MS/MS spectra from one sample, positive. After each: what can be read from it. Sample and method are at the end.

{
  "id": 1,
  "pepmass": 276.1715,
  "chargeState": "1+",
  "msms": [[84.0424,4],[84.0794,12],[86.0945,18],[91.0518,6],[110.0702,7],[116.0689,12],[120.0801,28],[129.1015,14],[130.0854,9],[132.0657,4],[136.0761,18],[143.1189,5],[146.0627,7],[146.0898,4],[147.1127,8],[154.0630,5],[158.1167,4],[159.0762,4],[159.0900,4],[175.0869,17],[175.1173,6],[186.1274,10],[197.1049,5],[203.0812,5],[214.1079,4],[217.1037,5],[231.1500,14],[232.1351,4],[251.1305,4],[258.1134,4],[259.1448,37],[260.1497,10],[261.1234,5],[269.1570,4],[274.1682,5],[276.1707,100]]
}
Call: C15H22N3O2+; most likely C15H21N3O2 as [M+H]+. No structure assigned. Retention 1.8 min.

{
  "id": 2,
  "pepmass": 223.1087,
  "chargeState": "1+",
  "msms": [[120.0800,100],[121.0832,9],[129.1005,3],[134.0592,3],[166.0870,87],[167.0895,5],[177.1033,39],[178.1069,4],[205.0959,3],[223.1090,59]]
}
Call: Putatively Glycyl-L-phenylalanine (C11H14N2O3, [M+H]+): NCC(=O)NC(Cc1ccccc1)C(=O)O. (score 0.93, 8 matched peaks). Retention 1.8 min.

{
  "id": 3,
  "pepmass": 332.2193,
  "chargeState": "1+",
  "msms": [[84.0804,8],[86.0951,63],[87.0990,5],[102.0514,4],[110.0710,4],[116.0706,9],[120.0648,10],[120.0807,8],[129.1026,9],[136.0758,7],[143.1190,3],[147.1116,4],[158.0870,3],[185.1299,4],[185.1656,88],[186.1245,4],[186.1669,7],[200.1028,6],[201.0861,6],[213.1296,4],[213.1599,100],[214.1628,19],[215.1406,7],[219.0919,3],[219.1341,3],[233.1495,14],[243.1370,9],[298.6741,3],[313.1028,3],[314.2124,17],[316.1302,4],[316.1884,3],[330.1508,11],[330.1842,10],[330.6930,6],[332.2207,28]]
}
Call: C15H30N3O5+; most likely C15H29N3O5 as [M+H]+. No structure assigned. Retention 1.9 min.
Chance of each structure for C15H29N3O5 [M+H]+: Ile-Val-Thr, CCC(C)C(N)C(=O)NC(C(=O)NC(C(=O)O)C(C)O)C(C)C 6%; Leu-Val-Thr, CC(C)CC(N)C(=O)NC(C(=O)NC(C(=O)O)C(C)O)C(C)C 6%; none of these 88%

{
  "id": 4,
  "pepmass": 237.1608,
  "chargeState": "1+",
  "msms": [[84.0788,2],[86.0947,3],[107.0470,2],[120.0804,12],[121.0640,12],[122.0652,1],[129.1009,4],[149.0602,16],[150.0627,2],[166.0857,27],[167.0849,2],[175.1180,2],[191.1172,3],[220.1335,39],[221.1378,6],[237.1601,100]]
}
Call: C13H21N2O2+; most likely C13H20N2O2 as [M+H]+. No structure assigned. Retention 1.9 min.
Chance of each structure for C13H20N2O2 [M+H]+: N-(4-aminobutyl)-3-(2-hydroxyphenyl)propanamide, NCCCCNC(=O)CCc1ccccc1O 31%; N-(4-aminobutyl)-3-(4-hydroxyphenyl)propanimidic acid, NCCCCNC(=O)CCc1ccc(O)cc1 9%; none of these 60%

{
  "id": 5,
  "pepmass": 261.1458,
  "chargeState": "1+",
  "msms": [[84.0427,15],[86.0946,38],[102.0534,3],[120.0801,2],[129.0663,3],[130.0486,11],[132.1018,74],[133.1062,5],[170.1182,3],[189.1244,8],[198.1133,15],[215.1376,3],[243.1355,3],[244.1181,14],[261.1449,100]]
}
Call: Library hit: gamma-Glutamylleucine; C11H20N2O5; [M+H]+; CC(C)CC(N=C(O)CCC(N)C(=O)O)C(=O)O. Regioisomers cannot be ruled out by MS2. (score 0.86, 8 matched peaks). Retention 1.9 min.

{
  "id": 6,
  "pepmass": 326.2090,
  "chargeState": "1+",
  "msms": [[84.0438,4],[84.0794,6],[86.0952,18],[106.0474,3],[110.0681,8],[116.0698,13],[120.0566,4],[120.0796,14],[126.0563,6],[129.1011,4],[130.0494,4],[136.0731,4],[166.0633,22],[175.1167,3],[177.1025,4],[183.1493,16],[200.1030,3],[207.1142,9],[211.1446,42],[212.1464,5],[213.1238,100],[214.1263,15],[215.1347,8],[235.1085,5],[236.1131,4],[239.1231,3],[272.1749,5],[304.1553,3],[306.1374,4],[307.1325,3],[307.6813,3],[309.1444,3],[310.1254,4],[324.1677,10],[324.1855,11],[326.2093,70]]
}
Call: C16H28N3O4+; most likely C16H27N3O4 as [M+H]+. No structure assigned. Retention 1.9 min.
Chance of each structure for C16H27N3O4 [M+H]+: Ile-Pro-Pro, CCC(C)C(N)C(=O)N1CCCC1C(=O)N1CCCC1C(=O)O 44%; Leu-Pro-Pro, CC(C)CC(N)C(=O)N1CCCC1C(=O)N1CCCC1C(=O)O 30%; none of these 26%

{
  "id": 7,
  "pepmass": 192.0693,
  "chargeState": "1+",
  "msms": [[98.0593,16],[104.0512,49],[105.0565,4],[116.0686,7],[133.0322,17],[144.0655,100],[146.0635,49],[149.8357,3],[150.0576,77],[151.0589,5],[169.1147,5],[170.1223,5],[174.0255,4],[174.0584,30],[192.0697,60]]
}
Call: [M+H]+, C7H13NO3S, CSCCC(N=C(C)O)C(=O)O, N-acetyl-dl-methionine [level 2] Alternative with the same formula: CCCC(=O)NC(CS)C(=O)O. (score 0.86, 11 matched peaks). Retention 2.0 min.

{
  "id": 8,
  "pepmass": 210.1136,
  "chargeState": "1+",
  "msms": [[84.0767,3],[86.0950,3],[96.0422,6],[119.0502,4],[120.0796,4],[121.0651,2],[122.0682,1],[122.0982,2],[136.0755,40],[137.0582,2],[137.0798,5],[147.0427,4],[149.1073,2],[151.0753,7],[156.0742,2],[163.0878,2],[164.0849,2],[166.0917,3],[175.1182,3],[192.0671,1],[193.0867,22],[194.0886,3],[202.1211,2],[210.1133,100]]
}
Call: Tentative: Tyrosine ethyl ester (C11H15NO3, [M+H]+), CCOC(=O)C(N)Cc1ccc(O)cc1, or a close isomer. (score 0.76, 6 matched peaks). Retention 2.0 min.

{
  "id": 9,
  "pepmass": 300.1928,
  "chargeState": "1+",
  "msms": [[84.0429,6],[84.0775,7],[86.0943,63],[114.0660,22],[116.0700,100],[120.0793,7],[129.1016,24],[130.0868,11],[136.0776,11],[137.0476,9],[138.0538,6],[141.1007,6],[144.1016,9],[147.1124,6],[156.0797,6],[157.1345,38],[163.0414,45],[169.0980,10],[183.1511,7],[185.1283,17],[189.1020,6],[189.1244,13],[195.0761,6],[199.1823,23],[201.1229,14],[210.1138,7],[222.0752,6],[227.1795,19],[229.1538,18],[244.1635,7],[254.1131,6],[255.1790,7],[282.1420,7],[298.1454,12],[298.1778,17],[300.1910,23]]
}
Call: C14H26N3O4+; most likely C14H25N3O4 as [M+H]+. No structure assigned. Retention 2.1 min.

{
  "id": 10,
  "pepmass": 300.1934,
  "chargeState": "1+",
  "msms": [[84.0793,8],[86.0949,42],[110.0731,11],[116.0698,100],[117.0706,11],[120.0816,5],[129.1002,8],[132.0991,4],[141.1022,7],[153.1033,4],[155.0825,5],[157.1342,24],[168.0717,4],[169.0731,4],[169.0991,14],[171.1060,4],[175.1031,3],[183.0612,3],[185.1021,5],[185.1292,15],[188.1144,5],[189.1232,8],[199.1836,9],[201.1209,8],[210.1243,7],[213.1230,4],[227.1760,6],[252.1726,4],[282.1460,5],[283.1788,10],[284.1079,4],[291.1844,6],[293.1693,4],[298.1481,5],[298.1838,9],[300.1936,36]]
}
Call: C14H26N3O4+; most likely C14H25N3O4 as [M+H]+. No structure assigned. Retention 2.1 min.
Chance of each structure for C14H25N3O4 [M+H]+: Leu-Ala-Pro, CC(C)CC(N)C(=O)NC(C)C(=O)N1CCCC1C(=O)O 19%; Ala-Leu-Pro, CC(C)CC(NC(=O)C(C)N)C(=O)N1CCCC1C(=O)O 14%; Ile-Ala-Pro, CCC(C)C(N)C(=O)NC(C)C(=O)N1CCCC1C(=O)O 13%; Ala-Ile-Pro, CCC(C)C(NC(=O)C(C)N)C(=O)N1CCCC1C(=O)O 10%; none of these 44%

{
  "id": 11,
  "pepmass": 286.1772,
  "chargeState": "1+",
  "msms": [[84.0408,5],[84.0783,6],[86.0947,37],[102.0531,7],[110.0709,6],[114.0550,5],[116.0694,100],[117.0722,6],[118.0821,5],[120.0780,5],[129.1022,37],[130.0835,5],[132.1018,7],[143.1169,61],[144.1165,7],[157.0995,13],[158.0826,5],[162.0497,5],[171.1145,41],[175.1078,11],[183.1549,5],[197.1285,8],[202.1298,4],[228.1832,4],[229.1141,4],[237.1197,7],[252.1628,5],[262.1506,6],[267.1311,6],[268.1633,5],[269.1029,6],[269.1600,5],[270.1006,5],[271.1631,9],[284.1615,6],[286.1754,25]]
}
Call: C13H24N3O4+; most likely C13H23N3O4 as [M+H]+. No structure assigned. Retention 2.2 min.
Chance of each structure for C13H23N3O4 [M+H]+: Gly-Leu-Pro, CC(C)CC(NC(=O)CN)C(=O)N1CCCC1C(=O)O 26%; Gly-Ile-Pro, CCC(C)C(NC(=O)CN)C(=O)N1CCCC1C(=O)O 11%; CC(C)CC(N)C(=O)NCC(=O)N1CCCC1C(=O)O 5%; none of these 58%

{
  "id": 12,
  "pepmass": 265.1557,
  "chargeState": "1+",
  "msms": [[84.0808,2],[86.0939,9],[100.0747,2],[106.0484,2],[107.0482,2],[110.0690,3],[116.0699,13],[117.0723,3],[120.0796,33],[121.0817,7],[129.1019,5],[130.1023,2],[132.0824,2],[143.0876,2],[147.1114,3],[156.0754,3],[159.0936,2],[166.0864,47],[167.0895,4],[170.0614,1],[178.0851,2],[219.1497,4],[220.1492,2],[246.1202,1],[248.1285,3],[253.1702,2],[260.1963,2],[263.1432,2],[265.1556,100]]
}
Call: C14H21N2O3+; most likely C14H20N2O3 as [M+H]+. No structure assigned. Retention 2.2 min.
Chance of each structure for C14H20N2O3 [M+H]+: Valylphenylalanine, CC(C)C(N)C(=O)NC(Cc1ccccc1)C(=O)O 30%; none of these 70%

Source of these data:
Source: Mus musculus
MS platform: maXis
Preparation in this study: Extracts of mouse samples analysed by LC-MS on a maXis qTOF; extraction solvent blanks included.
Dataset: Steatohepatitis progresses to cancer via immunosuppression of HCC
